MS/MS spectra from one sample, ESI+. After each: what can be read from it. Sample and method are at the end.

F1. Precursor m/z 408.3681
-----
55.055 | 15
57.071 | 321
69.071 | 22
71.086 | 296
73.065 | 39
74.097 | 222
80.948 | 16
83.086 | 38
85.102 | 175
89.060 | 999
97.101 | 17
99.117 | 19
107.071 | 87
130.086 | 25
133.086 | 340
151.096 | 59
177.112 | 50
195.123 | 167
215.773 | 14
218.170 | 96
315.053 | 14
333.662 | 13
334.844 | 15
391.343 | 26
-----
Ion formula C22H50NO5+; adduct and structure open. Likely class: Organooxygen compounds. Confidence 0.97. Elutes at 11.0 min.
Fragment ions: 57.071 = C4H9+; 71.086 = C5H11+; 85.102 = C6H13+; 107.071 = C4H11O3+; 151.096 = C6H15O4+; 195.123 = C8H19O5+

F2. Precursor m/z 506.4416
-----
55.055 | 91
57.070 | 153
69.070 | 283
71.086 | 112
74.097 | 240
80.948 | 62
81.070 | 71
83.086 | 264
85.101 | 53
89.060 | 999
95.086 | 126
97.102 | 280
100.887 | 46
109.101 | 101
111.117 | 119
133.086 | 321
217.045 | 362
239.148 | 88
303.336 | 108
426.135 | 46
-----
Ion formula C28H60NO6+; adduct and structure open. Likely class: Organooxygen compounds. Confidence 1.00. Elutes at 11.4 min.
Fragment ions: 55.055 = C4H7+; 57.070 = C4H9+; 69.070 = C5H9+; 71.086 = C5H11+; 81.070 = C6H9+; 83.086 = C6H11+; 85.101 = C6H13+; 95.086 = C7H11+; 97.102 = C7H13+; 109.101 = C8H13+; 111.117 = C8H15+

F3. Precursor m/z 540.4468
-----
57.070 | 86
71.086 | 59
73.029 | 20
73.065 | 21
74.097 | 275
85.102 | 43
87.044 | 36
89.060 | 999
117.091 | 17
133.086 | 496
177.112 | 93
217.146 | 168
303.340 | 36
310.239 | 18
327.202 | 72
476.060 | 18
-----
Ion formula C28H62NO8+; adduct and structure open. Confidence 0.94. Elutes at 10.9 min.
Fragment ions: 57.070 = C4H9+; 71.086 = C5H11+; 85.102 = C6H13+; 327.202 = C14H31O8+

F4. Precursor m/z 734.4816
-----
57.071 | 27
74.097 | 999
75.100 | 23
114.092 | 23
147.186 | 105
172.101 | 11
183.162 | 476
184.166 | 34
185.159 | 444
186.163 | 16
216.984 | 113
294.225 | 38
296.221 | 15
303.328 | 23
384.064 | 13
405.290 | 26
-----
No annotation. Elutes at 10.9 min.

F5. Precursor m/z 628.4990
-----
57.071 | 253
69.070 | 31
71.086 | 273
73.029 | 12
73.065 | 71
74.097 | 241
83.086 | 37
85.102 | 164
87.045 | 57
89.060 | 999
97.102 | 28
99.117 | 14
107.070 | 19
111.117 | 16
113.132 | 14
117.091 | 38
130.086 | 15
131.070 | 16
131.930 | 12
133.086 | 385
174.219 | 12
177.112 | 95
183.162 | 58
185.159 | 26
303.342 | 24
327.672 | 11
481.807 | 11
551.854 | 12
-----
Ion formula C32H70NO10+; adduct and structure open. Likely class: Organooxygen compounds. Confidence 0.99. Elutes at 10.9 min.
Fragment ions: 57.071 = C4H9+; 71.086 = C5H11+; 73.065 = C4H9O+; 85.102 = C6H13+; 87.045 = C4H7O2+; 89.060 = C4H9O2+; 133.086 = C6H13O3+; 177.112 = C8H17O4+

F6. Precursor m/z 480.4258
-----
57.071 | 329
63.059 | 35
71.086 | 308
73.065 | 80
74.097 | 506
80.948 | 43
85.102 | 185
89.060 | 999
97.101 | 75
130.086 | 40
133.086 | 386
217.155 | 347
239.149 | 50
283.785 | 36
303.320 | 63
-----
Ion formula C26H58NO6+; adduct and structure open. Likely class: Organooxygen compounds. Confidence 0.98. Elutes at 11.4 min.
Fragment ions: 57.071 = C4H9+; 71.086 = C5H11+; 73.065 = C4H9O+; 85.102 = C6H13+; 97.101 = C7H13+; 239.149 = C10H23O6+

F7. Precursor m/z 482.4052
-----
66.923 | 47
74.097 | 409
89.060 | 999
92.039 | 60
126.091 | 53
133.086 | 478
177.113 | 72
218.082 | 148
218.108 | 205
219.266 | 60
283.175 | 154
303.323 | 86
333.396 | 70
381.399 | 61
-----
Ion formula C25H56NO7+; adduct and structure open. Likely class: Organooxygen compounds. Confidence 0.95. Elutes at 11.2 min.
Fragment ions: 283.175 = C12H27O7+

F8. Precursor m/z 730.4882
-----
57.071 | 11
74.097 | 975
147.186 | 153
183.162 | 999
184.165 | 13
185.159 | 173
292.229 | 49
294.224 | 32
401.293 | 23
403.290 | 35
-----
Unassigned. Elutes at 11.0 min.

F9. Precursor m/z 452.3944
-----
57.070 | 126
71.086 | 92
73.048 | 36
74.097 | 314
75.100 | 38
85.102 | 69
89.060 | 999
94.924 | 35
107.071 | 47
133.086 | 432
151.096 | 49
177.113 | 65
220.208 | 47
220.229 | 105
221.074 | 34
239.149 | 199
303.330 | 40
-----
Ion formula C24H54NO6+; adduct and structure open. Likely class: Organooxygen compounds. Confidence 1.00. Elutes at 10.9 min.
Fragment ions: 57.070 = C4H9+; 71.086 = C5H11+; 85.102 = C6H13+; 107.071 = C4H11O3+; 151.096 = C6H15O4+; 239.149 = C10H23O6+

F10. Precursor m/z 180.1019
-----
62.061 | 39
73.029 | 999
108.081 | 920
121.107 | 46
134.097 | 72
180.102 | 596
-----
Ion formula C10H14NO2+; adduct and structure open. Confidence 1.00. Elutes at 11.6 min.
Structure candidates for C10H13NO2 [M+H]+, most likely first: 0.07 3-hydroxy-N-(4-methylphenyl)propanamide, Cc1ccc(NC(=O)CCO)cc1; 0.03 5-(3-hydroxypropionyl)-2,3-dihydro-1H-pyrrolizine, O=C(CCO)c1ccc2n1CCC2; 0.90 other
Fragment ions: 73.029 = C3H5O2+; 108.081 = C7H10N+ loss of C3H4O2; 134.097 = C9H12N+ loss of CH2O2; 180.102 = precursor

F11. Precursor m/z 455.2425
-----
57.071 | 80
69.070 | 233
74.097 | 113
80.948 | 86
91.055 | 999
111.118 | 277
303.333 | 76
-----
Likely formula C27H34O6 ([M+H]+, ion C27H35O6+). Likely class: Benzene and substituted derivatives. Confidence 0.93. Elutes at 10.7 min.
Structure candidates for C27H34O6 [M+H]+, most likely first: 0.46 CC(C)C(=O)OCC(C)(C)C(OC(=O)c1ccccc1C(=O)OCc1ccccc1)C(C)C; 0.03 CCCC(=O)OCC(C)(C)C(OC(=O)c1ccccc1C(=O)OCc1ccccc1)C(C)C; 0.51 other
Fragment ions: 57.071 = C4H9+; 69.070 = C5H9+; 91.055 = C7H7+; 111.118 = C8H15+

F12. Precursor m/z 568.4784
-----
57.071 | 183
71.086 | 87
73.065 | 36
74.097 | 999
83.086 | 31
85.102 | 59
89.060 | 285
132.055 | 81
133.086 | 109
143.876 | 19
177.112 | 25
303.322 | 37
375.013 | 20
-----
Ion formula C30H66NO8+; adduct and structure open. Likely class: Organooxygen compounds. Confidence 0.96. Elutes at 11.4 min.
Fragment ions: 57.071 = C4H9+; 71.086 = C5H11+; 85.102 = C6H13+

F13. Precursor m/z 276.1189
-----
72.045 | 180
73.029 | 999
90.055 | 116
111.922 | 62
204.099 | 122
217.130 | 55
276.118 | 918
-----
Ion formula C10H18N3O6+; adduct and structure open. Confidence 0.96. Elutes at 11.9 min.
Fragment ions: 72.045 = C3H6NO+; 73.029 = C3H5O2+; 90.055 = C3H8NO2+; 204.099 = C7H14N3O4+ loss of C3H4O2; 276.118 = precursor

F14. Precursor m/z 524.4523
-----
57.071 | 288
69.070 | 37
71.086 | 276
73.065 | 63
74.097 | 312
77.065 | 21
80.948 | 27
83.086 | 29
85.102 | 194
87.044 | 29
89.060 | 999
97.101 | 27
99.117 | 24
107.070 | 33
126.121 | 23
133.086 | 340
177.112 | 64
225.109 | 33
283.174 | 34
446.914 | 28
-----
Ion formula C28H62NO7+; adduct and structure open. Likely class: Organooxygen compounds. Confidence 0.99. Elutes at 11.4 min.
Fragment ions: 57.071 = C4H9+; 71.086 = C5H11+; 73.065 = C4H9O+; 85.102 = C6H13+

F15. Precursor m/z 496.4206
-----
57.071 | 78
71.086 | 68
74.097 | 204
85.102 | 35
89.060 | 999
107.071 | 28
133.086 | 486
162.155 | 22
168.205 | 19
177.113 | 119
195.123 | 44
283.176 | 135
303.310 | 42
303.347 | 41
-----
Ion formula C26H58NO7+; adduct and structure open. Likely class: Organooxygen compounds. Confidence 0.96. Elutes at 10.9 min.
Fragment ions: 57.071 = C4H9+; 71.086 = C5H11+; 195.123 = C8H19O5+; 283.176 = C12H27O7+

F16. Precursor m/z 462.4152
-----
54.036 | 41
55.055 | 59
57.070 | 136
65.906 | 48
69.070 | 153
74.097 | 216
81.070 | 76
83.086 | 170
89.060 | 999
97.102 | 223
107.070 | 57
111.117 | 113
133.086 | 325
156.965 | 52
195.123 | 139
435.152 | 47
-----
Ion formula C26H56NO5+; adduct and structure open. Likely class: Organooxygen compounds. Confidence 0.95. Elutes at 11.4 min.
Fragment ions: 55.055 = C4H7+; 57.070 = C4H9+; 69.070 = C5H9+; 81.070 = C6H9+; 83.086 = C6H11+; 97.102 = C7H13+; 107.070 = C4H11O3+; 111.117 = C8H15+; 195.123 = C8H19O5+

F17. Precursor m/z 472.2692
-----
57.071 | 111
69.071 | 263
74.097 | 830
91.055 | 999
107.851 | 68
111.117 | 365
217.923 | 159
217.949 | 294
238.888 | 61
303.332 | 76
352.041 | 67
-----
Ion formula C27H38NO6+; adduct and structure open. Likely class: Benzene and substituted derivatives. Confidence 0.95. Elutes at 10.7 min.
Fragment ions: 57.071 = C4H9+; 69.071 = C5H9+; 91.055 = C7H7+; 111.117 = C8H15+

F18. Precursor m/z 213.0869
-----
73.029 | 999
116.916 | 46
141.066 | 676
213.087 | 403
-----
Likely formula C9H12N2O4 ([M+H]+, ion C9H13N2O4+). Confidence 0.91. Elutes at 11.5 min.
Fragment ions: 73.029 = C3H5O2+; 141.066 = C6H9N2O2+ loss of C3H4O2; 213.087 = precursor

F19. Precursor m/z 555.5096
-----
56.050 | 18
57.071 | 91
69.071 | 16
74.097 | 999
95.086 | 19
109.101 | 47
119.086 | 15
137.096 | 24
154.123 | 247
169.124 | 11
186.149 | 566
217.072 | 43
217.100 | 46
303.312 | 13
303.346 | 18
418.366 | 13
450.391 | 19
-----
No annotation. Elutes at 11.6 min.

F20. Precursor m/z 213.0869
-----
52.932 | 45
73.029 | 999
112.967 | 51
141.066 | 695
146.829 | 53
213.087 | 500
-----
Likely formula C9H12N2O4 ([M+H]+, ion C9H13N2O4+). Confidence 0.92. Elutes at 12.4 min.
Fragment ions: 73.029 = C3H5O2+; 141.066 = C6H9N2O2+ loss of C3H4O2; 213.087 = precursor

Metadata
Source given for the study: environmental samples
Instrument: Q Exactive
Method: LC-MS/MS positive mode, Q Exactive
Material: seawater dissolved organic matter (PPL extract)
Setting: CTD cast seawater
Project: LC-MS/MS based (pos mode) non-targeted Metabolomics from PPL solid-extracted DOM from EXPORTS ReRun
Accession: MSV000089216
